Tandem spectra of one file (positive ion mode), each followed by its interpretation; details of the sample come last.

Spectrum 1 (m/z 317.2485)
103.0556;173[C8H7+] 105.0684;175[C8H9+] 115.0584;153 117.0708;999[C9H9+] 119.0853;649[C9H11+] 129.0694;525[C10H9+] 131.0869;547[C10H11+] 143.0822;153 145.1009;622[C11H13+] 149.0578;175[C9H9O2+] 149.0943;231[C10H13O+] 157.1013;352[C12H13+] 159.1140;333 161.1288;158 163.1476;158[C12H19+] 167.0857;233[C13H11+] 173.1341;311[C13H17+] 187.1114;151[C13H15O+]
Result: Ion formula C21H33O2+; adduct and structure open. RT = 447 s

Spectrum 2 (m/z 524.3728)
104.1080;338[C5H14NO+] 109.1037;55 137.1276;53 155.0105;97[C3H8O5P+] 173.0278;61 184.0735;999 185.0741;92 240.0983;53[C8H19NO5P+] 258.1111;64 267.2677;95[C18H35O+] 312.9221;63 341.3040;352[C21H41O3+] 342.3043;97 354.2964;139[C21H40NO3+] 355.3053;64 363.2191;57 458.9048;71 524.3686;205[precursor]
Result: Ion formula C26H55NO7P+; adduct and structure open. Likely class: Glycerophospholipids. RT = 411 s

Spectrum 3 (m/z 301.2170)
91.0535;702[C7H7+] 93.0712;421[C7H9+] 104.1065;916 105.0672;408 112.9901;380 117.0693;727[C9H9+] 119.0868;733[C9H11+] 130.9993;371 131.0853;999[C10H11+] 133.1013;486[C10H13+] 143.0874;343[C11H11+] 144.0897;331 145.1012;514[C11H13+] 147.1170;411[C11H15+] 159.1191;430 162.9464;380 173.1338;449[C13H17+] 192.9552;387
Result: Ion formula C20H29O2+; adduct and structure open. RT = 380 s

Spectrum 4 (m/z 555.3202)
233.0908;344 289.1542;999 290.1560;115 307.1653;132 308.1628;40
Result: Ion formula C24H54NaO8P2+; adduct and structure open. Likely class: Organic phosphoric acids and derivatives. RT = 372 s

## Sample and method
Organism or sample type: Acropora yongei
Instrument: maXis
Study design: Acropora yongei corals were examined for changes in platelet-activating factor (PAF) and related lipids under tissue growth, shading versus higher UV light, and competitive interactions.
Method: C18 UPLC, positive ESI, maXis Q-TOF
Extract: 70% methanol
Material: coral tissue extract
Study: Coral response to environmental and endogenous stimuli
